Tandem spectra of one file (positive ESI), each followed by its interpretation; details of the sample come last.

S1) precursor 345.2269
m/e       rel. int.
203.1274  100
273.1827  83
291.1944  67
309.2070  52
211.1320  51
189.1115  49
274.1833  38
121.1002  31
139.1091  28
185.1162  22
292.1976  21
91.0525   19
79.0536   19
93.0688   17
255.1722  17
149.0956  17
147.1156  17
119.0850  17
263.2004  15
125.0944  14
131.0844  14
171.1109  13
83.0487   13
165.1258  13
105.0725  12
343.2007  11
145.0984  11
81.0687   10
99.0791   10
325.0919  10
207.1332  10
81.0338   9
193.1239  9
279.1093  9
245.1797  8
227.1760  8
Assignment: Ion C18H33O6+, likely [M+H]+ of C18H32O6; structure open. (p = 0.92). RT = 2.9 min.
Annotated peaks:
- 291.1944 C18H27O3+ (loss of 3 H2O)
- 273.1827 C18H25O2+ (loss of H8O4)
- 263.2004 C17H27O2+ (loss of CH6O4)
- 255.1722 C18H23O+ (loss of H10O5)
- 211.1320 C12H19O3+
- 203.1274 C10H19O4+
- 189.1115 C9H17O4+
- 185.1162 C10H17O3+
- 149.0956 C10H13O+
- 147.1156 C11H15+
- 131.0844 C10H11+
- 121.1002 C9H13+
- 119.0850 C9H11+
- 93.0688 C7H9+
- 83.0487 C5H7O+
- 81.0687 C6H9+
- 81.0338 C5H5O+
- 79.0536 C6H7+
Structure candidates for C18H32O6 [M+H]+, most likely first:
- delta14-9-PhytoF, CCC(O)C=CC(O)C1CC(O)C(CCCCCCCC(=O)O)O1 0.13
- FA 18:2+4O, CCC(O)C1CC(O)C(C=CC(O)CCCCCCCC(=O)O)O1 0.08
- delta10-13-PhytoF, CCC1OC(C(O)C=CC(O)CCCCCCCC(=O)O)CC1O 0.06
- delta14-10-PhytoF, CCC(O)C=CC1OC(C(O)CCCCCCCC(=O)O)CC1O 0.04
- none of these 0.69

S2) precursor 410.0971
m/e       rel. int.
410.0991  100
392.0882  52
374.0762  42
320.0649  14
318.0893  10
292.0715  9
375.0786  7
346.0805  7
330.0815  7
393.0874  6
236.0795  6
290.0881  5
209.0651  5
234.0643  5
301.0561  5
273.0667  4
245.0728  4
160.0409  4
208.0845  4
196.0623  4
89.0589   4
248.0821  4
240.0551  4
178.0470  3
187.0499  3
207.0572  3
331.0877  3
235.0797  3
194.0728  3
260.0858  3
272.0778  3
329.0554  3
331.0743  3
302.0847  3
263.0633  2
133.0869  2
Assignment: Ion C20H16N3O7+, likely [M+H]+ of C20H15N3O7; structure open. (p = 0.93). RT = 2.6 min.
Annotated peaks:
- 410.0991 precursor
- 392.0882 C20H14N3O6+ (loss of H2O)
- 374.0762 C20H12N3O5+ (loss of 2 H2O)
- 346.0805 C19H12N3O4+ (loss of CH2O2 + H2O)
- 320.0649 C17H10N3O4+ (loss of C3H6O3)
- 292.0715 C16H10N3O3+
- 273.0667 C17H9N2O2+
- 248.0821 C15H10N3O+
- 234.0643 C14H8N3O+
- 187.0499 C10H7N2O2+

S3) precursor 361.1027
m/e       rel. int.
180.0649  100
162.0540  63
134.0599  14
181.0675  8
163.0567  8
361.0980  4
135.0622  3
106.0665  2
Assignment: Ion C17H17N2O7+, likely [M+H]+ of C17H16N2O7; structure open. (p = 0.91). RT = 2.6 min.
Annotated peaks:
- 361.0980 precursor
- 180.0649 C9H10NO3+
- 162.0540 C9H8NO2+
- 134.0599 C8H8NO+

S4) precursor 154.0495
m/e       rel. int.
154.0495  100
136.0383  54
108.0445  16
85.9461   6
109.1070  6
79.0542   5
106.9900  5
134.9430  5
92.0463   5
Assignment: Ion C7H8NO3+, likely [M+H]+ of C7H7NO3; structure open. (p = 0.96). RT = 1.8 min.
Annotated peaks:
- 154.0495 precursor
- 136.0383 C7H6NO2+ (loss of H2O)
- 108.0445 C6H6NO+ (loss of CH2O2)
- 79.0542 C6H7+ (loss of CHNO3)
Structure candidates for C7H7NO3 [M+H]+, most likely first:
- 5-Aminosalicylic acid, Nc1ccc(O)c(C(=O)O)c1 0.19
- 3-Hydroxyanthranilic acid, Nc1c(O)cccc1C(=O)O 0.07
- 4-aminosalicylic acid, Nc1ccc(C(=O)O)c(O)c1 0.07
- none of these 0.67

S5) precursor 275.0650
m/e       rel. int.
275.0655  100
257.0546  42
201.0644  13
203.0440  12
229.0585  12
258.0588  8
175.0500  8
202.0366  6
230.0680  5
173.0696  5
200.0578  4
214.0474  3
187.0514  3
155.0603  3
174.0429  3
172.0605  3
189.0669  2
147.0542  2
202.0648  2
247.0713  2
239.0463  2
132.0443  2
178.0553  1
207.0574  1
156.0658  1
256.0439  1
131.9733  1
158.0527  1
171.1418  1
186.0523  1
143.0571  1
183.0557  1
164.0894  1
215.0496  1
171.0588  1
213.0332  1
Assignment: Ion C13H11N2O5+, likely [M+H]+ of C13H10N2O5; structure open. (p = 0.73). RT = 2.5 min.
Annotated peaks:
- 275.0655 precursor
- 257.0546 C13H9N2O4+ (loss of H2O)
- 247.0713 C12H11N2O4+ (loss of CO)
- 230.0680 C12H10N2O3+•
- 203.0440 C10H7N2O3+ (loss of C3H4O2)
- 202.0366 C10H6N2O3+•
- 201.0644 C11H9N2O2+ (loss of C2H2O3)
- 175.0500 C9H7N2O2+
- 173.0696 C10H9N2O+
- 155.0603 C10H7N2+
- 147.0542 C8H7N2O+

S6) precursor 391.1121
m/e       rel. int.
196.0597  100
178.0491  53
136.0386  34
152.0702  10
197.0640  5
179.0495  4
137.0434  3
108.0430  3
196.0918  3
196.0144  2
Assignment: The ion is C18H19N2O8+. Likely class: Benzene and substituted derivatives. (p = 1.00). RT = 0.9 min.
Annotated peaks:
- 196.0597 C9H10NO4+
- 178.0491 C9H8NO3+
- 152.0702 C8H10NO2+
- 136.0386 C7H6NO2+

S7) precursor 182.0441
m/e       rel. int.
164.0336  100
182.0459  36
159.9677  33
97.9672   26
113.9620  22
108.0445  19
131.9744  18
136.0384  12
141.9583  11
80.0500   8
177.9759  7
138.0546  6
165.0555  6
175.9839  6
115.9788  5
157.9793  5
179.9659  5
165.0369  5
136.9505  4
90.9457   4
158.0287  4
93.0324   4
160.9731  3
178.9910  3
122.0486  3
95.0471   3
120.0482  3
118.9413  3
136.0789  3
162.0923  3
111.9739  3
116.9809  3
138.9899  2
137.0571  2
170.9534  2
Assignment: Ion C8H8NO4+, likely [M+H]+ of C8H7NO4; structure open. (p = 0.94). RT = 0.7 min.
Annotated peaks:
- 182.0459 precursor
- 164.0336 C8H6NO3+ (loss of H2O)
- 138.0546 C7H8NO2+ (loss of CO2)
- 136.0384 C7H6NO2+ (loss of CH2O2)
- 108.0445 C6H6NO+ (loss of C2H2O3)
- 80.0500 C5H6N+

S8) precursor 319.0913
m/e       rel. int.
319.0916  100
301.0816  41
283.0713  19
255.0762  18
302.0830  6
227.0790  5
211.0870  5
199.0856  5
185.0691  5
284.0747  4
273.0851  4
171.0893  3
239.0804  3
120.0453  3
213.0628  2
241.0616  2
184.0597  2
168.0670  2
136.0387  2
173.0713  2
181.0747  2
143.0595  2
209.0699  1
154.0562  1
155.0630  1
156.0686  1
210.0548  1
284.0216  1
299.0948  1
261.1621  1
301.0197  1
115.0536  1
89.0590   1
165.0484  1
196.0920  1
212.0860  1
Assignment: Ion C15H15N2O6+, likely [M+H]+ of C15H14N2O6; structure open. (p = 0.95). RT = 2.5 min.
Annotated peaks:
- 319.0916 precursor
- 301.0816 C15H13N2O5+ (loss of H2O)
- 283.0713 C15H11N2O4+ (loss of 2 H2O)
- 273.0851 C14H13N2O4+ (loss of CH2O2)
- 255.0762 C14H11N2O3+ (loss of CH2O2 + H2O)
- 239.0804 C14H11N2O2+ (loss of CH4O4)
- 211.0870 C13H11N2O+
- 199.0856 C12H11N2O+
- 184.0597 C8H10NO4+
- 181.0747 C12H9N2+
- 173.0713 C10H9N2O+
- 143.0595 C9H7N2+
- 136.0387 C7H6NO2+

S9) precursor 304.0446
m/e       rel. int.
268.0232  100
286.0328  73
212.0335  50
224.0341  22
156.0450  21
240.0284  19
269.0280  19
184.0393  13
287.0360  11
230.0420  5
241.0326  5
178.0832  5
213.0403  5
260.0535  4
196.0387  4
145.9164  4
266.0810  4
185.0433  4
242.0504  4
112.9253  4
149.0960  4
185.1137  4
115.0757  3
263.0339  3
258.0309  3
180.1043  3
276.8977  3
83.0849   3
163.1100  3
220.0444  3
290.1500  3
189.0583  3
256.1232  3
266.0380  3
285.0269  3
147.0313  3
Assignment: Ion C14H10NO7+, likely [M+H]+ of C14H9NO7; structure open. (p = 0.96). RT = 2.7 min.
Annotated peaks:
- 286.0328 C14H8NO6+ (loss of H2O)
- 260.0535 C13H10NO5+ (loss of CO2)
- 184.0393 C11H6NO2+

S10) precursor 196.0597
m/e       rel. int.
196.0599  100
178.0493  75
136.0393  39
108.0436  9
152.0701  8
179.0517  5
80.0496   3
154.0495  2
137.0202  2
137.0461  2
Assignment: The ion is C9H10NO4+. (p = 1.00). RT = 0.6 min.
Annotated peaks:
- 196.0599 precursor
- 178.0493 C9H8NO3+ (loss of H2O)
- 152.0701 C8H10NO2+ (loss of CO2)
- 136.0393 C7H6NO2+ (loss of C2H4O2)
- 108.0436 C6H6NO+ (loss of C3H4O3)
- 80.0496 C5H6N+

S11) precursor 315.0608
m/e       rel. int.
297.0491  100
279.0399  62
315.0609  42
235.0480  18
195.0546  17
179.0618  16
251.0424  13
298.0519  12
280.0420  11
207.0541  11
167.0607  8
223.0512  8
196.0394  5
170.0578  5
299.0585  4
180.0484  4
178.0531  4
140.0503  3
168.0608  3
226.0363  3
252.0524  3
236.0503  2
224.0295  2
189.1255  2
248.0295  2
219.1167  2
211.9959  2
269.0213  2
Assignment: Ion C15H11N2O6+, likely [M+H]+ of C15H10N2O6; structure open. (p = 0.96). RT = 0.7 min.
Annotated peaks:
- 315.0609 precursor
- 297.0491 C15H9N2O5+ (loss of H2O)
- 251.0424 C11H9NO6+•
- 235.0480 C11H9NO5+•
- 207.0541 C13H7N2O+
- 195.0546 C12H7N2O+
- 167.0607 C11H7N2+

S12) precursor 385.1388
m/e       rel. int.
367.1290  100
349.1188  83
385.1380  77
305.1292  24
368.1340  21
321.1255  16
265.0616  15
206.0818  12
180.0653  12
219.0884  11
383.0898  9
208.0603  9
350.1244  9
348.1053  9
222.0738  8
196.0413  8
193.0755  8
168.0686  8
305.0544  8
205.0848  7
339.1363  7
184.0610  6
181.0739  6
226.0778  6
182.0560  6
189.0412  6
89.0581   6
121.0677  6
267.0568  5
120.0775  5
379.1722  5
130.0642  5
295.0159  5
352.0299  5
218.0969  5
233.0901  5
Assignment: Tentative composition C20H21N2O6+. (p = 0.56). RT = 2.6 min.
Annotated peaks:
- 385.1380 precursor
- 367.1290 C20H19N2O5+ (loss of H2O)
- 349.1188 C20H17N2O4+ (loss of 2 H2O)
- 305.1292 C19H17N2O2+ (loss of CH4O4)
- 305.0544 C17H9N2O4+ (loss of C3H12O2)
- 265.0616 C15H9N2O3+
- 233.0901 C12H13N2O3+
- 219.0884 C12H13NO3+•
- 218.0969 C16H12N+
- 208.0603 C10H10NO4+
- 206.0818 C11H12NO3+
- 205.0848 C12H13O3+
- 193.0755 C13H9N2+
- 184.0610 C8H10NO4+
- 180.0653 C9H10NO3+
- 130.0642 C9H8N+

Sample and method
Sample origin: Homo sapiens
Mass spectrometer: maXis
Study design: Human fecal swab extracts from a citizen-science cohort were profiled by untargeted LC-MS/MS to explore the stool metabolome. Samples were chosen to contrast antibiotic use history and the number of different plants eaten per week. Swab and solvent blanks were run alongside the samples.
Material: feces (swab extract)
Extract: 90% ethanol
Project: AMG 500 09202016
Repository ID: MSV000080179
